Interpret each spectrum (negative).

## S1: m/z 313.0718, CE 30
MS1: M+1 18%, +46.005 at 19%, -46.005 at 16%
147.045 (1000) C9H7O2- | 109.030 (457) C6H5O2- | 146.037 (287) C9H6O2-• | 159.045 (250) C10H7O2- | 101.040 (237) C8H5-
Ion formula C17H13O6-; adduct and structure open. Confidence 1.00. It comes off at 3.6 min.

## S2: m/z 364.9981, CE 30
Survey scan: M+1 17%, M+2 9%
285.041 (1000) C15H9O6- (SO3 lost) | 229.051 (397) C13H9O4- | 257.046 (272) C14H9O5- | 163.005 (112) | 187.039 (110) C11H7O3- | 239.035 (80) | 267.031 (77) | 241.051 (66) C14H9O4- | 213.055 (63) C13H9O3- | 185.061 (55) C12H9O2- | 227.034 (51) C13H7O4- | 285.142 (48) | 256.038 (43) | 255.029 (42) | 211.043 (38) | 189.056 (34) | 196.056 (25)
Ion formula C15H9O9S-; adduct and structure open. Likely class: Flavonoids. Confidence 1.00. It comes off at 3.9 min.

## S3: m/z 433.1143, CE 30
313.072 (1000) C17H13O6- | 193.014 (403) C9H5O5- | 191.055 (315) | 161.024 (315) | 343.085 (240) | 339.054 (212) | 151.003 (186) | 271.060 (160) C15H11O5- | 119.050 (159) C8H7O- | 165.019 (144) C8H5O4- | 179.035 (130) | 133.028 (116) | 223.023 (107) | 135.044 (85) | 269.082 (77) C16H13O4- | 143.051 (74) | 101.026 (63) | 173.049 (61)
Tentative: Hemiphloin (C21H22O10, [M-H]-), O1c2cc(O)c(C3OC(CO)C(O)C(O)C3O)c(O)c2C(=O)CC1c1ccc(O)cc1, or a close isomer. Belongs to Phenylpropanoids and polyketides / Flavonoids. It comes off at 3.7 min.

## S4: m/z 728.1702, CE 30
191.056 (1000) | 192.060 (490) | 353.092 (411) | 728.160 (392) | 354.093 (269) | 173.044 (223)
Not annotated. It comes off at 3.3 min.

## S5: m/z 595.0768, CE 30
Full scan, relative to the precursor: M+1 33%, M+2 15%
595.078 (1000) precursor | 577.067 (834) C25H21O14S- (H2O lost) | 355.084 (580) | 385.094 (519) C20H17O8- | 415.033 (327) C16H15O11S- | 549.071 (238) C24H21O13S- (CH2O2 lost) | 161.024 (223) C9H5O3- | 258.993 (214) C5H7O12- | 240.981 (194) C9H5O6S- | 415.103 (162) C21H19O9- | 397.025 (162) C12H13O15- | 475.127 (78) | 433.050 (76) | 215.000 (63) | 285.011 (55) C7H9O12- | 433.039 (43) C23H13O7S- | 343.085 (34) | 420.903 (25)
Ion formula C25H23O15S-; adduct and structure open. Confidence 0.98. It comes off at 3.7 min.

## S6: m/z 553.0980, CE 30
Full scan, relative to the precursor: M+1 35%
391.066 (1000) | 201.017 (351) C9H6NaO4- | 179.035 (121) C9H7O4- | 161.024 (72) C9H5O3- | 553.098 (65) precursor | 189.043 (50) | 135.044 (50) C8H7O2-
Ion C25H22NaO13-, likely [M+Na-2H]- of C25H24O13; structure open. Another ion of the same compound would help confirm this. Confidence 0.93. It comes off at 3.7 min.

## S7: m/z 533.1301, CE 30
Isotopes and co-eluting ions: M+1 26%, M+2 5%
135.045 (1000) C8H7O2- | 173.045 (904) C7H9O5- | 191.056 (452) C7H11O6- | 179.035 (417) C9H7O4- | 371.099 (364) C16H19O10- | 353.090 (277) | 335.079 (239) | 197.045 (140) C9H9O5- | 161.024 (137) C9H5O3- | 341.057 (103) | 219.030 (78) | 340.053 (62) | 137.024 (55) C7H5O3- | 339.053 (54) | 155.033 (47) | 231.021 (44) | 297.069 (42) | 230.017 (39)
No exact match. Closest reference: 3,4-di-O-caffeoylquinic acid, O=C(C=Cc1ccc(O)c(O)c1)OC1CC(O)(C(=O)O)CC(O)C1OC(=O)C=Cc1ccc(O)c(O)c1 ([M-H]- 515.1195), shifted by +18.0106 (+H2O). That gives C25H25O13-. Treat the relationship as a lead only. It comes off at 3.6 min.

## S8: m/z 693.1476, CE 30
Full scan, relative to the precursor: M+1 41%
339.051 (1000) C18H11O7- | 229.015 (124) | 295.061 (111) C17H11O5- | 191.056 (75) C7H11O6- | 313.074 (73) | 269.082 (60) C16H13O4- | 353.088 (57) C16H17O9- | 531.114 (48) C25H23O13- | 515.121 (32) | 357.063 (29) | 173.046 (25) | 487.126 (23) | 339.148 (18) | 513.103 (18) | 147.044 (17) | 185.023 (17) | 277.052 (17) | 339.186 (14)
Ion C34H29O16-, likely [M-H]- of C34H30O16; structure open. Confidence 0.95. It comes off at 3.8 min.

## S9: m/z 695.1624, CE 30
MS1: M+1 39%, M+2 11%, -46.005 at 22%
533.131 (1000) C25H25O13- | 353.088 (836) C16H17O9- | 341.066 (618) C18H13O7- | 191.056 (572) C7H11O6- | 515.121 (564) C25H23O12- | 179.035 (384) C9H7O4- | 135.045 (259) C8H7O2- | 677.152 (243) C34H29O15- (H2O lost) | 335.076 (188) C16H15O8- | 339.054 (183) | 173.046 (170) C7H9O5- | 315.087 (162) C17H15O6- | 695.163 (161) precursor | 340.056 (157) | 359.076 (145) C18H15O8- | 497.106 (124) | 205.014 (121) | 161.022 (59)
Ion formula C34H31O16-; adduct and structure open. Likely class: Organooxygen compounds. Confidence 0.99. It comes off at 3.9 min.

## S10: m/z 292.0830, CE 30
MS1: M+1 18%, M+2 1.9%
147.045 (1000) C9H7O2- | 164.074 (635) | 184.076 (468) C12H10NO- | 103.055 (322) C8H7- | 111.032 (295) C5H5NO2-• | 202.087 (224) C12H12NO2- (C2H2O4 lost) | 118.065 (206) C8H8N- | 144.081 (112) | 186.094 (74) | 156.082 (70) C11H10N- | 157.067 (53) C11H9O- | 127.003 (47) C5H3O4- | 126.018 (31) | 110.025 (30) | 163.973 (28) | 163.957 (26) | 164.153 (23) | 201.777 (23)
Ion C14H14NO6-, likely [M-H]- of C14H15NO6; structure open. Likely class: Carboxylic acids and derivatives. Confidence 1.00. It comes off at 3.6 min.
Ranked candidates for C14H15NO6 [M-H]-: O=C(CCC(=O)C(=O)O)NC(Cc1ccccc1)C(=O)O (in silico) (0.19); O=C(O)CCC(=O)C(=O)NC(Cc1ccccc1)C(=O)O (in silico) (0.04); not listed (0.77)

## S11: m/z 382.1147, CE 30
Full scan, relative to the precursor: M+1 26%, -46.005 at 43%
131.037 (1000) C8H5NO-• | 132.045 (920) C8H6NO- | 174.056 (303) C10H8NO2- | 144.046 (269) C9H6NO-
Ion formula C17H20NO9-; adduct and structure open. Confidence 0.98. It comes off at 3.6 min.

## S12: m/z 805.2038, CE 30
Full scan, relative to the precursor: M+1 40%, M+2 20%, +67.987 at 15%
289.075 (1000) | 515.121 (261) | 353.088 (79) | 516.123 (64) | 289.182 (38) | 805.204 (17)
Not annotated. It comes off at 3.8 min.

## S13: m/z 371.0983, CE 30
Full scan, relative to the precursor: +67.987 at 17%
121.029 (1000) C7H5O2- | 145.030 (794) C9H5O2- | 146.037 (736) C9H6O2-• | 135.046 (410) C8H7O2- | 205.050 (370) C11H9O4-
Best ion formula, uncertain: C16H19O10-. Confidence 0.80. It comes off at 3.7 min.

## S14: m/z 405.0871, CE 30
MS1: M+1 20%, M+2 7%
241.002 (1000) C6H9O8S- | 405.085 (257) precursor | 138.969 (216) | 150.971 (161) C3H3O5S- | 222.995 (137)
Ion C16H21O10S-, likely [M-H]- of C16H22O10S; structure open. Confidence 0.97. It comes off at 3.9 min.
Ranked candidates for C16H22O10S [M-H]-: C=CCc1ccc(OC2OC(COS(=O)(=O)O)C(O)C(O)C2O)c(OC)c1 (in silico) (0.06); CC(=O)CCc1ccc(OC2OC(COS(=O)(=O)O)C(O)C(O)C2O)cc1 (in silico) (0.04); not listed (0.90)

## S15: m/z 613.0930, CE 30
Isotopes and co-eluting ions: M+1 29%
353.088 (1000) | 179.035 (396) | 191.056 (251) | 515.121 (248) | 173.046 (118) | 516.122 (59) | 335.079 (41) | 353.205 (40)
Not annotated. It comes off at 3.8 min.

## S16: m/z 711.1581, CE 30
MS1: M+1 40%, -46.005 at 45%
191.056 (1000) C7H11O6- | 353.088 (477) C16H17O9- | 313.073 (85) | 179.035 (55) C9H7O4- | 269.082 (48) C16H13O4- | 375.078 (34)
Ion formula C34H31O17-; adduct and structure open. Confidence 0.92. It comes off at 3.5 min.

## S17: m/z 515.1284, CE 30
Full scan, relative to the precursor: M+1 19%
161.024 (1000) | 191.056 (488) C7H11O6- | 173.045 (275) | 179.033 (266) C10H8FS- | 281.045 (139) | 135.044 (132) | 471.155 (132) C16H25F2N4O10- (CS lost) | 353.090 (116) | 297.079 (96)
Level 4: C17H26F2N4O10S | [M-H]-. It comes off at 3.6 min.

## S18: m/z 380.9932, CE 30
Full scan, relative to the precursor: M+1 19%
301.035 (1000) C15H9O7- (SO3 lost) | 151.003 (990) | 178.998 (773) | 121.029 (175) C7H5O2- | 273.039 (130) C14H9O6- | 107.013 (93) | 255.032 (89) | 229.053 (87) | 149.025 (66) C8H5O3-
Ion formula C15H9O10S-; adduct and structure open. Likely class: Flavonoids. Confidence 1.00. It comes off at 3.8 min.

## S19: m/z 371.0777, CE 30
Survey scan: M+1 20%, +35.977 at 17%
205.051 (1000) C11H9O4- | 146.037 (722) C9H6O2-• | 190.029 (582) | 159.045 (423) C10H7O2- | 145.029 (417) C9H5O2- | 173.023 (401) | 109.028 (369) | 158.038 (342) C10H6O2-• | 229.014 (251) | 217.052 (236)
Ion C19H15O8-, likely [M-H]- of C19H16O8; structure open. Confidence 0.99. It comes off at 3.9 min.
Ranked candidates for C19H16O8 [M-H]-: COC(=O)C1OC(=O)C(=Cc2ccc(O)c(O)c2)C1c1ccc(O)c(O)c1 (0.07); COC(=O)C1C(=Cc2ccc(O)c(O)c2)C(=O)OC1c1ccc(O)c(O)c1 (in silico) (0.07); not listed (0.86)

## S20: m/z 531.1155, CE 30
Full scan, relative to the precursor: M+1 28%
207.051 (1000) C7H11O7- | 179.035 (220) C9H7O4- | 339.052 (211) C18H11O7- | 369.083 (103) C16H17O10- | 191.056 (84) C7H11O6- | 295.061 (84) C17H11O5- | 229.015 (81) | 135.044 (52) C8H7O2- | 277.050 (23) | 267.066 (22) | 207.147 (22) | 269.082 (20) | 189.040 (19) | 159.045 (13) | 147.044 (13) | 207.137 (12) | 207.127 (11)
Ion C25H23O13-, likely [M-H]- of C25H24O13; structure open. Confidence 1.00. It comes off at 3.7 min.
Ranked candidates for C25H24O13 [M-H]-: O=C(C=Cc1ccc(O)c(O)c1)OOC1CC(O)(C(=O)O)CC(O)C1OC(=O)C=Cc1ccc(O)c(O)c1 (0.13); not listed (0.87)

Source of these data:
Source: Ipomoea batatas
Acquired on: Shimadzu LCMS-9030
Strain: Blesbok
Material: leaves
Extract: 80% methanol
Method: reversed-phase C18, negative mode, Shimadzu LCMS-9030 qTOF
Sample metadata: sample source: leaves Biological Replication; chromatography: Reversed phase; Shim pack Velox C18 (100 x 2.1 mm, 2.7 um)
Dataset: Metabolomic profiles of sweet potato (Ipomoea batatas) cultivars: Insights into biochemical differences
